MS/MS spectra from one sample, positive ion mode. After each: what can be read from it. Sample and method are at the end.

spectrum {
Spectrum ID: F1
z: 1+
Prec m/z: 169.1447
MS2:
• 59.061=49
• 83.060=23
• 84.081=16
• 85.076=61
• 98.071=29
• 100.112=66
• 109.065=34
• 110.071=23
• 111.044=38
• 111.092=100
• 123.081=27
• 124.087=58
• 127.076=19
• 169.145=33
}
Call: Composition C8H17N4+; not identified further. Estimated probability 1.00. tR 428 s.
Peaks: 169.145: precursor; 124.087: C6H10N3+; 111.092: C6H11N2+; 110.071: C5H8N3+; 100.112: C6H14N+; 98.071: C4H8N3+; 85.076: C4H9N2+; 84.081: C5H10N+; 83.060: C4H7N2+; 59.061: C2H7N2+

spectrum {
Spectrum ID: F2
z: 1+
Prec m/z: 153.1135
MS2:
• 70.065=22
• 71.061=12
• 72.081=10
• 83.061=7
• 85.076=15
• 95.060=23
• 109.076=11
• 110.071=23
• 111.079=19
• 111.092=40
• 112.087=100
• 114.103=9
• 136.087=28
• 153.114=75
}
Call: Composition C7H13N4+; not identified further. Estimated probability 1.00. tR 421 s.
Peaks: 153.114: precursor; 136.087: C7H10N3+; 114.103: C5H12N3+; 112.087: C5H10N3+; 111.092: C6H11N2+; 110.071: C5H8N3+; 109.076: C6H9N2+; 95.060: C5H7N2+; 85.076: C4H9N2+; 83.061: C4H7N2+; 72.081: C4H10N+; 71.061: C3H7N2+; 70.065: C4H8N+

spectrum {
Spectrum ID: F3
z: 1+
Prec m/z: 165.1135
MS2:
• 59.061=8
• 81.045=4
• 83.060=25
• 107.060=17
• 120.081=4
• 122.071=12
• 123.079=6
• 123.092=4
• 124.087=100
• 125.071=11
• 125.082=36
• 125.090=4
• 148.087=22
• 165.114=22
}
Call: Composition C8H13N4+; not identified further. Estimated probability 1.00. tR 427 s.
Peaks: 165.114: precursor; 148.087: C8H10N3+; 125.082: C5H9N4+; 124.087: C6H10N3+; 123.092: C7H11N2+; 122.071: C6H8N3+; 107.060: C6H7N2+; 83.060: C4H7N2+; 59.061: C2H7N2+

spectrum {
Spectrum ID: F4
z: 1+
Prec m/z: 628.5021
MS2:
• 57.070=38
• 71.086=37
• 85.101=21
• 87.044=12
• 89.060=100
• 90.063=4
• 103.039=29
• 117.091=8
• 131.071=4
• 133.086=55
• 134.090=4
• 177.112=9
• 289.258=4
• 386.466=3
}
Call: Likely formula C32H66O10 ([M+NH4]+, ion C32H70NO10+). Estimated probability 0.95. tR 372 s.
Structure candidates for C32H66O10 [M+NH4]+, most likely first: 0.50 CCCCCCCCCCCCCCOCCOCCOCCOCCOCCOCCOCCOCCOCCO; 0.50 none of these
Peaks: 177.112: C8H17O4+; 133.086: C6H13O3+; 131.071: C6H11O3+; 117.091: C6H13O2+; 103.039: C4H7O3+; 89.060: C4H9O2+; 87.044: C4H7O2+; 85.101: C6H13+; 71.086: C5H11+; 57.070: C4H9+

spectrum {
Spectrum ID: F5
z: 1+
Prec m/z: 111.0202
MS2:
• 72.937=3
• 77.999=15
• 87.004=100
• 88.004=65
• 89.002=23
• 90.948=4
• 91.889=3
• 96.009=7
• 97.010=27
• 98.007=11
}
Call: No confident match or formula. tR 350 s.

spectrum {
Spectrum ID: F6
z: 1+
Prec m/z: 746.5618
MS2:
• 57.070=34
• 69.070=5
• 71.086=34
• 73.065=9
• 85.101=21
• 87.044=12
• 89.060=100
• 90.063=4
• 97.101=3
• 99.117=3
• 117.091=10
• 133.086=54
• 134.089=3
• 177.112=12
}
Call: Likely formula C37H76O13 ([M+NH4]+, ion C37H80NO13+). Estimated probability 0.98. tR 362 s.
Structure candidates for C37H76O13 [M+NH4]+, most likely first: 0.30 CCCCCCCCCCCCCOCCOCCOCCOCCOCCOCCOCCOCCOCCOCCOCCOCCO; 0.06 CC(C)CCCCCCCCCCOCCOCCOCCOCCOCCOCCOCCOCCOCCOCCOCCOCCO; 0.64 none of these
Peaks: 177.112: C8H17O4+; 133.086: C6H13O3+; 117.091: C6H13O2+; 89.060: C4H9O2+; 87.044: C4H7O2+; 85.101: C6H13+; 73.065: C4H9O+; 71.086: C5H11+; 69.070: C5H9+; 57.070: C4H9+

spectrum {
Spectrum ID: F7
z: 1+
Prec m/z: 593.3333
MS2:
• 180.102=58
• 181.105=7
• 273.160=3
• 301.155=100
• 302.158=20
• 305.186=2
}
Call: Composition C33H45N4O6+; not identified further. Class: Tetrapyrroles and derivatives. Estimated probability 1.00. tR 339 s.
Peaks: 301.155: C17H21N2O3+; 180.102: C10H14NO2+

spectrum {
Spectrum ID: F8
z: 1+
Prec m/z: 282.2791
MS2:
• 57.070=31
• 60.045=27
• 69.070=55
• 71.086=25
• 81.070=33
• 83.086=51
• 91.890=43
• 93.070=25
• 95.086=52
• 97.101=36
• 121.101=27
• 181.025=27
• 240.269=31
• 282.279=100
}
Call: Composition C18H36NO+; not identified further. May be an in-source fragment. Estimated probability 1.00. tR 352 s.
Peaks: 282.279: precursor; 240.269: C16H34N+; 121.101: C9H13+; 97.101: C7H13+; 95.086: C7H11+; 93.070: C7H9+; 83.086: C6H11+; 81.070: C6H9+; 71.086: C5H11+; 69.070: C5H9+; 60.045: C2H6NO+; 57.070: C4H9+

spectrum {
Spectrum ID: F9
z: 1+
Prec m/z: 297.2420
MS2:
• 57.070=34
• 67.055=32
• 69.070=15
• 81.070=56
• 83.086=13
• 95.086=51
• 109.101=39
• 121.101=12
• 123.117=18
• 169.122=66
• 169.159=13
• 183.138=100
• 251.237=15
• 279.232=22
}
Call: Composition C18H33O3+; not identified further. Estimated probability 1.00. tR 350 s.
Peaks: 279.232: C18H31O2+; 251.237: C17H31O+; 183.138: C11H19O2+; 169.159: C11H21O+; 169.122: C10H17O2+; 123.117: C9H15+; 121.101: C9H13+; 109.101: C8H13+; 95.086: C7H11+; 83.086: C6H11+; 81.070: C6H9+; 69.070: C5H9+; 67.055: C5H7+; 57.070: C4H9+

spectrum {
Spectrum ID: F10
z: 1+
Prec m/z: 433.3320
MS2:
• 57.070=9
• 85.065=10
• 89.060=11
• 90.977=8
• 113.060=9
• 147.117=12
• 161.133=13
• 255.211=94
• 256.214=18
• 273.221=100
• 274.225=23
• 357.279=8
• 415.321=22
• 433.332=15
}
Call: Composition C27H45O4+; not identified further. Estimated probability 1.00. tR 351 s.
Peaks: 433.332: precursor; 415.321: C27H43O3+; 357.279: C24H37O2+; 273.221: C19H29O+; 255.211: C19H27+; 161.133: C12H17+; 147.117: C11H15+; 113.060: C6H9O2+; 85.065: C5H9O+; 57.070: C4H9+

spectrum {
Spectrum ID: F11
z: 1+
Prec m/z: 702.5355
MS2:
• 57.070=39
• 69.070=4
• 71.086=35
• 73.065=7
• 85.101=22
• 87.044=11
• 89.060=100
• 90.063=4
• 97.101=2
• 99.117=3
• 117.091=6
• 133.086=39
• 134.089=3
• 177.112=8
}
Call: Likely formula C35H72O12 ([M+NH4]+, ion C35H76NO12+). Class: Organooxygen compounds. Estimated probability 0.96. tR 364 s.
Structure candidates for C35H72O12 [M+NH4]+, most likely first: 0.30 CCCCCCCCCCCCCOCCOCCOCCOCCOCCOCCOCCOCCOCCOCCOCCO; 0.08 CC(C)CCCCCCCCCCOCCOCCOCCOCCOCCOCCOCCOCCOCCOCCOCCO; 0.62 none of these
Peaks: 177.112: C8H17O4+; 133.086: C6H13O3+; 117.091: C6H13O2+; 89.060: C4H9O2+; 87.044: C4H7O2+; 85.101: C6H13+; 73.065: C4H9O+; 71.086: C5H11+; 69.070: C5H9+; 57.070: C4H9+

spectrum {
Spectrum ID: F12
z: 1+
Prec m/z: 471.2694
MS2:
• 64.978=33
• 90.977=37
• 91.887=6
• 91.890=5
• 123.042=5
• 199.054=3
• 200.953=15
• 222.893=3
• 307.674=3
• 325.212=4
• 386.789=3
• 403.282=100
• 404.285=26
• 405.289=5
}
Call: Unknown. tR 404 s.

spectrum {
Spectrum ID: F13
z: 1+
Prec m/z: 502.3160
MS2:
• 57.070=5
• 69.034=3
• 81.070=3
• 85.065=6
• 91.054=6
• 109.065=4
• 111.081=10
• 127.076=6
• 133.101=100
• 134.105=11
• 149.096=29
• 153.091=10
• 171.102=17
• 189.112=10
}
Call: C29H40O6, [M+NH4]+: CCCc1ccc(C2OC(C(O)CO)C3OC(c4ccc(CCC)cc4)OC(CCC)C3O2)cc1 or an isomer (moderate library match). tR 377 s.
Peaks: 189.112: C9H17O4+; 171.102: C9H15O3+; 153.091: C9H13O2+; 149.096: C10H13O+; 133.101: C10H13+; 109.065: C7H9O+; 91.054: C7H7+; 85.065: C5H9O+

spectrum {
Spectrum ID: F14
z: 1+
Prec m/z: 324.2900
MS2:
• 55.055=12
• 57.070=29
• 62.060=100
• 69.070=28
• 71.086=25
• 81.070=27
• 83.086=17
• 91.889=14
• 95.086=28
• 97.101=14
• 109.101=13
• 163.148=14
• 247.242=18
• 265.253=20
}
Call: Level 3: NAE 18:2 | C20H37NO2 | [M+H]+. tR 356 s.
Peaks: 265.253: C18H33O+; 247.242: C18H31+; 163.148: C12H19+; 109.101: C8H13+; 97.101: C7H13+; 95.086: C7H11+; 83.086: C6H11+; 81.070: C6H9+; 71.086: C5H11+; 69.070: C5H9+; 62.060: C2H8NO+; 57.070: C4H9+; 55.055: C4H7+

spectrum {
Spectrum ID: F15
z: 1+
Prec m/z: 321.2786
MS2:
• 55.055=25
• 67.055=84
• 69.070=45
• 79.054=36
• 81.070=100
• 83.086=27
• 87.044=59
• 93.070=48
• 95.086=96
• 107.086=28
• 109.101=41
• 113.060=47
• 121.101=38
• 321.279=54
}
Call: Composition C21H37O2+; not identified further. Estimated probability 1.00. tR 373 s.
Peaks: 321.279: precursor; 121.101: C9H13+; 113.060: C6H9O2+; 109.101: C8H13+; 107.086: C8H11+; 95.086: C7H11+; 93.070: C7H9+; 87.044: C4H7O2+; 83.086: C6H11+; 81.070: C6H9+; 79.054: C6H7+; 69.070: C5H9+; 67.055: C5H7+; 55.055: C4H7+

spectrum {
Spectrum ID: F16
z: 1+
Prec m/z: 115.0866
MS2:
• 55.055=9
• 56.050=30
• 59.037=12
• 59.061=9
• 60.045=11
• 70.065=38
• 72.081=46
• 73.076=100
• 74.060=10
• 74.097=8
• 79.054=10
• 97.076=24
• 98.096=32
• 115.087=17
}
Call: Likely formula C5H10N2O ([M+H]+, ion C5H11N2O+). Estimated probability 0.89. tR 429 s.
Peaks: 115.087: precursor; 97.076: C5H9N2+; 74.060: C3H8NO+; 73.076: C3H9N2+; 72.081: C4H10N+; 70.065: C4H8N+; 60.045: C2H6NO+; 59.061: C2H7N2+; 56.050: C3H6N+; 55.055: C4H7+

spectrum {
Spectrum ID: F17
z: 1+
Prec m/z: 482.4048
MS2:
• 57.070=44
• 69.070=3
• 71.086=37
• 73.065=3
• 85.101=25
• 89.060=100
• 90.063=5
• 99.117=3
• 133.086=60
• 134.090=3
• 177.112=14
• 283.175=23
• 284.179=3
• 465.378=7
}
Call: Likely formula C25H52O7 ([M+NH4]+, ion C25H56NO7+). Class: Organooxygen compounds. Estimated probability 1.00. tR 368 s.
Structure candidates for C25H52O7 [M+NH4]+, most likely first: 0.30 CCCCCCCCCCCCCOCCOCCOCCOCCOCCOCCO; 0.11 CC(C)CCCCCCCCCCOCCOCCOCCOCCOCCOCCO; 0.59 none of these
Peaks: 465.378: C25H53O7+; 283.175: C12H27O7+; 85.101: C6H13+; 71.086: C5H11+; 57.070: C4H9+

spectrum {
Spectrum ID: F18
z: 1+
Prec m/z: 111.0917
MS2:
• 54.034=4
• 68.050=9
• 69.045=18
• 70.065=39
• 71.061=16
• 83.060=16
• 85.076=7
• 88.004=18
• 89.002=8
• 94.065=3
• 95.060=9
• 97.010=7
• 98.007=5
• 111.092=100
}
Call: Composition C6H11N2+; not identified further. Estimated probability 1.00. tR 430 s.
Peaks: 111.092: precursor; 95.060: C5H7N2+; 94.065: C6H8N+; 85.076: C4H9N2+; 83.060: C4H7N2+; 71.061: C3H7N2+; 70.065: C4H8N+; 69.045: C3H5N2+; 68.050: C4H6N+; 54.034: C3H4N+

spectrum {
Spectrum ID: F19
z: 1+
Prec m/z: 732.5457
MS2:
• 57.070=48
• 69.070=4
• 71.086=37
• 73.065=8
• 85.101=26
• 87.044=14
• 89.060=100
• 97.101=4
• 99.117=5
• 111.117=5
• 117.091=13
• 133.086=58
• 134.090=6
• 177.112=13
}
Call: Likely formula C36H74O13 ([M+NH4]+, ion C36H78NO13+). Estimated probability 0.91. tR 337 s.
Structure candidates for C36H74O13 [M+NH4]+, most likely first: 0.46 CCCCCCCCCCCCOCCOCCOCCOCCOCCOCCOCCOCCOCCOCCOCCOCCO; 0.54 none of these
Peaks: 177.112: C8H17O4+; 133.086: C6H13O3+; 117.091: C6H13O2+; 111.117: C8H15+; 99.117: C7H15+; 89.060: C4H9O2+; 87.044: C4H7O2+; 85.101: C6H13+; 73.065: C4H9O+; 71.086: C5H11+; 57.070: C4H9+

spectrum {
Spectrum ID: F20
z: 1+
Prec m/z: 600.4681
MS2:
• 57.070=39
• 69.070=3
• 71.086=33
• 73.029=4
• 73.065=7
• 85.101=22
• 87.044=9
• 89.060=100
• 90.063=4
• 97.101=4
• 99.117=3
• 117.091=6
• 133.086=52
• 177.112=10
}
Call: Polidocanol, C30H62O10, [M+NH4]+, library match (level 2). SMILES CCCCCCCCCCCCOCCOCCOCCOCCOCCOCCOCCOCCOCCO The spectrum does not place double bonds or branches. tR 347 s.
Peaks: 177.112: C8H17O4+; 133.086: C6H13O3+; 117.091: C6H13O2+; 99.117: C7H15+; 97.101: C7H13+; 89.060: C4H9O2+; 87.044: C4H7O2+; 85.101: C6H13+; 73.065: C4H9O+; 71.086: C5H11+; 69.070: C5H9+; 57.070: C4H9+

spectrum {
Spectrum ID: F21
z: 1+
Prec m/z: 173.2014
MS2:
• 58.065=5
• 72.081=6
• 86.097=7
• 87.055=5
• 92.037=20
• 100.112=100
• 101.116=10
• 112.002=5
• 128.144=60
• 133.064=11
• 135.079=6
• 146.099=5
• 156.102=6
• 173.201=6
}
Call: Likely formula C10H24N2 ([M+H]+, ion C10H25N2+). Estimated probability 0.97. tR 389 s.
Peaks: 173.201: precursor; 128.144: C8H18N+; 100.112: C6H14N+; 86.097: C5H12N+; 72.081: C4H10N+; 58.065: C3H8N+

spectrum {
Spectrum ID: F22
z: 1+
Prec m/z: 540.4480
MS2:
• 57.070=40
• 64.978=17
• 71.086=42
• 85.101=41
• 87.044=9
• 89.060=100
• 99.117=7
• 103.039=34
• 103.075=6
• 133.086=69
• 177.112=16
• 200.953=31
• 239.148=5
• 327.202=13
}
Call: Likely formula C28H58O8 ([M+NH4]+, ion C28H62NO8+). Estimated probability 0.98. tR 374 s.
Structure candidates for C28H58O8 [M+NH4]+, most likely first: 0.48 CCCCCCCCCCCCCCOCCOCCOCCOCCOCCOCCOCCO; 0.52 none of these
Peaks: 327.202: C14H31O8+; 103.075: C5H11O2+; 103.039: C4H7O3+; 99.117: C7H15+; 87.044: C4H7O2+; 85.101: C6H13+; 71.086: C5H11+; 57.070: C4H9+

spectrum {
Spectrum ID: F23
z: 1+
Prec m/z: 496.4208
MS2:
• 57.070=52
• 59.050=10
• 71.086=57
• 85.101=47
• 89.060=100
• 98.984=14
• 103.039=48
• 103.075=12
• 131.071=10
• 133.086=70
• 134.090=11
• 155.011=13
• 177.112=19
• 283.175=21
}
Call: Likely formula C26H54O7 ([M+NH4]+, ion C26H58NO7+). Estimated probability 0.97. tR 372 s.
Structure candidates for C26H54O7 [M+NH4]+, most likely first: 0.48 3,6,9,12,15,18-Hexaoxadotriacontan-1-ol, CCCCCCCCCCCCCCOCCOCCOCCOCCOCCOCCO; 0.52 none of these
Peaks: 283.175: C12H27O7+; 131.071: C6H11O3+; 103.075: C5H11O2+; 103.039: C4H7O3+; 85.101: C6H13+; 71.086: C5H11+; 59.050: C3H7O+; 57.070: C4H9+

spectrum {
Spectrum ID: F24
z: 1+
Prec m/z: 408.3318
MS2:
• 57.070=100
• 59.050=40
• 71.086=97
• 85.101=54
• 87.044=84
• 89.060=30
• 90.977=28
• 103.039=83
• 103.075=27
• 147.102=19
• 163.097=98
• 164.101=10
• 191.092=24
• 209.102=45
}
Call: Likely formula C21H42O6 ([M+NH4]+, ion C21H46NO6+). Estimated probability 0.98. tR 363 s.
Structure candidates for C21H42O6 [M+NH4]+, most likely first: 0.30 2-[2-[2-(2-tridecoxyethoxy)ethoxy]ethoxy]acetic acid, CCCCCCCCCCCCCOCCOCCOCCOCC(=O)O; 0.70 none of these
Peaks: 209.102: C8H17O6+; 191.092: C8H15O5+; 163.097: C7H15O4+; 147.102: C7H15O3+; 103.075: C5H11O2+; 103.039: C4H7O3+; 87.044: C4H7O2+; 85.101: C6H13+; 71.086: C5H11+; 59.050: C3H7O+; 57.070: C4H9+

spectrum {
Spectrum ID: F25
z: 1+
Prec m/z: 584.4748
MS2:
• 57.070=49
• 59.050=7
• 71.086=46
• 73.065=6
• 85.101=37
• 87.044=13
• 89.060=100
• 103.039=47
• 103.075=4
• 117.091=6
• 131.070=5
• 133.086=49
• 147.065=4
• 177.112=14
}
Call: Likely formula C30H62O9 ([M+NH4]+, ion C30H66NO9+). Class: Organooxygen compounds. Estimated probability 0.98. tR 369 s.
Structure candidates for C30H62O9 [M+NH4]+, most likely first: 0.50 CCCCCCCCCCCCCCOCCOCCOCCOCCOCCOCCOCCOCCO; 0.50 none of these
Peaks: 177.112: C8H17O4+; 147.065: C6H11O4+; 133.086: C6H13O3+; 131.070: C6H11O3+; 117.091: C6H13O2+; 103.039: C4H7O3+; 89.060: C4H9O2+; 87.044: C4H7O2+; 85.101: C6H13+; 73.065: C4H9O+; 71.086: C5H11+; 59.050: C3H7O+; 57.070: C4H9+

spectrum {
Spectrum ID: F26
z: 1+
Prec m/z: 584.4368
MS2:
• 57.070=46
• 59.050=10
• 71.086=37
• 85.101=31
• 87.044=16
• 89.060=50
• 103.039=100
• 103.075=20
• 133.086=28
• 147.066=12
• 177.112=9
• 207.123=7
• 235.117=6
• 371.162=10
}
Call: Likely formula C29H58O10 ([M+NH4]+, ion C29H62NO10+). Class: Carboxylic acids and derivatives. Estimated probability 0.98. tR 358 s.
Structure candidates for C29H58O10 [M+NH4]+, most likely first: 0.50 CCCCCCCCCCCCCOCCOCCOCCOCCOCCOCCOCCOCC(=O)O; 0.50 none of these
Peaks: 235.117: C10H19O6+; 207.123: C9H19O5+; 177.112: C8H17O4+; 147.066: C6H11O4+; 133.086: C6H13O3+; 103.075: C5H11O2+; 103.039: C4H7O3+; 89.060: C4H9O2+; 87.044: C4H7O2+; 85.101: C6H13+; 71.086: C5H11+; 59.050: C3H7O+; 57.070: C4H9+

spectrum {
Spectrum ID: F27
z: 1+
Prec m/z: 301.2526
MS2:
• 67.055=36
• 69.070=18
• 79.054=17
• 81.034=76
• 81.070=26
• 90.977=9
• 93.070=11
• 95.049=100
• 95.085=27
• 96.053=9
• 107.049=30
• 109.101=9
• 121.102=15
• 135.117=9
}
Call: Composition C21H33O+; not identified further. Estimated probability 0.99. tR 389 s.
Structure candidates, most likely first: 0.44 2-[(1E,8Z,11Z)-heptadeca-1,8,11-trienyl]furan, CCCCCC=CCC=CCCCCCC=Cc1ccco1 as [M+H]+; 0.09 1,4-Epoxy-16-hydroxyheneicos-1,3,12,14-tetraene, CCCCCC(O)C=CC=CCCCCCCCc1ccco1 as [M+H-H2O]+; 0.47 none of these
Peaks: 135.117: C10H15+; 121.102: C9H13+; 109.101: C8H13+; 107.049: C7H7O+; 95.085: C7H11+; 95.049: C6H7O+; 93.070: C7H9+; 81.070: C6H9+; 81.034: C5H5O+; 79.054: C6H7+; 69.070: C5H9+; 67.055: C5H7+

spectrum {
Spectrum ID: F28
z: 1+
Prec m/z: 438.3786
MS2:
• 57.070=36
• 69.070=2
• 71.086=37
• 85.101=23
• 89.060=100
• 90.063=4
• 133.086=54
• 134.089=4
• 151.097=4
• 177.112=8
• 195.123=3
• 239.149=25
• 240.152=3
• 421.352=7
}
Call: Likely formula C23H48O6 ([M+NH4]+, ion C23H52NO6+). Estimated probability 0.99. tR 371 s.
Structure candidates for C23H48O6 [M+NH4]+, most likely first: 0.30 2-[2-[2-[2-(2-tridecoxyethoxy)ethoxy]ethoxy]ethoxy]ethanol, CCCCCCCCCCCCCOCCOCCOCCOCCOCCO; 0.70 none of these
Peaks: 421.352: C23H49O6+; 239.149: C10H23O6+; 151.097: C6H15O4+; 85.101: C6H13+; 71.086: C5H11+; 57.070: C4H9+

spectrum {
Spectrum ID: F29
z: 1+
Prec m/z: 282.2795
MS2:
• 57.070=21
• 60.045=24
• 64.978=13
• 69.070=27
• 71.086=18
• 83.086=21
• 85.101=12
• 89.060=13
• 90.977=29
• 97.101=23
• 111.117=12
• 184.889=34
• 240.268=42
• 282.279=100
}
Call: Composition C18H36NO+; not identified further. Estimated probability 1.00. tR 412 s.
Peaks: 282.279: precursor; 240.268: C16H34N+; 111.117: C8H15+; 97.101: C7H13+; 85.101: C6H13+; 83.086: C6H11+; 71.086: C5H11+; 69.070: C5H9+; 60.045: C2H6NO+; 57.070: C4H9+

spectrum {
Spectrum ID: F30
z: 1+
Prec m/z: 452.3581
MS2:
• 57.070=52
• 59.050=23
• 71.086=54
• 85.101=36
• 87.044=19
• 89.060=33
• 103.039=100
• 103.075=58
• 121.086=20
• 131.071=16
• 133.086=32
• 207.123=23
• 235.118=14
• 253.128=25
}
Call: Likely formula C23H46O7 ([M+NH4]+, ion C23H50NO7+). Estimated probability 0.99. tR 364 s.
Structure candidates for C23H46O7 [M+NH4]+, most likely first: 0.30 CCCCCCCCCCCCCOCCOCCOCCOCCOCC(=O)O; 0.18 CCCCCCCCCCCCCOC(=O)COCCOCCOCCOCCO; 0.52 none of these
Peaks: 253.128: C10H21O7+; 235.118: C10H19O6+; 207.123: C9H19O5+; 133.086: C6H13O3+; 131.071: C6H11O3+; 121.086: C5H13O3+; 103.075: C5H11O2+; 103.039: C4H7O3+; 89.060: C4H9O2+; 87.044: C4H7O2+; 85.101: C6H13+; 71.086: C5H11+; 59.050: C3H7O+; 57.070: C4H9+

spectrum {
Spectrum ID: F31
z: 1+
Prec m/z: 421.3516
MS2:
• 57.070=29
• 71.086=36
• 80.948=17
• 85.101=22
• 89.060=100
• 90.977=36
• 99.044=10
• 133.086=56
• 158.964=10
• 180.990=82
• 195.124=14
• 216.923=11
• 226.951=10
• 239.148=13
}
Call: Likely formula C23H48O6 ([M+H]+, ion C23H49O6+). Estimated probability 0.92. tR 375 s.
Structure candidates for C23H48O6 [M+H]+, most likely first: 0.48 2-[2-[2-[2-(2-tridecoxyethoxy)ethoxy]ethoxy]ethoxy]ethanol, CCCCCCCCCCCCCOCCOCCOCCOCCOCCO; 0.52 none of these
Peaks: 239.148: C10H23O6+; 195.124: C8H19O5+; 99.044: C5H7O2+; 85.101: C6H13+; 71.086: C5H11+; 57.070: C4H9+

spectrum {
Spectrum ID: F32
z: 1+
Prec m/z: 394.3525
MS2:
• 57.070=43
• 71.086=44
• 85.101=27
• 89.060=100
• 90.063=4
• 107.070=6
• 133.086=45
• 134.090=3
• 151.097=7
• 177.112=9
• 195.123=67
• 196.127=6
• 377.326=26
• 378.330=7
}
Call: Likely formula C21H44O5 ([M+NH4]+, ion C21H48NO5+). Estimated probability 0.99. tR 371 s.
Structure candidates for C21H44O5 [M+NH4]+, most likely first: 0.30 2-[2-[2-(2-tridecoxyethoxy)ethoxy]ethoxy]ethanol, CCCCCCCCCCCCCOCCOCCOCCOCCO; 0.05 2-[2-[2-[2-(11-methyldodecoxy)ethoxy]ethoxy]ethoxy]ethanol, CC(C)CCCCCCCCCCOCCOCCOCCOCCO; 0.65 none of these
Peaks: 377.326: C21H45O5+; 195.123: C8H19O5+; 151.097: C6H15O4+; 107.070: C4H11O3+; 85.101: C6H13+; 71.086: C5H11+; 57.070: C4H9+

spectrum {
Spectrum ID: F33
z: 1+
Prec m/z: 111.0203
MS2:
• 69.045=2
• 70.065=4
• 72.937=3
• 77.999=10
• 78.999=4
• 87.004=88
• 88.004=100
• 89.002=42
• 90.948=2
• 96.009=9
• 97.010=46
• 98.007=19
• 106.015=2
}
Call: No annotation. tR 370 s.

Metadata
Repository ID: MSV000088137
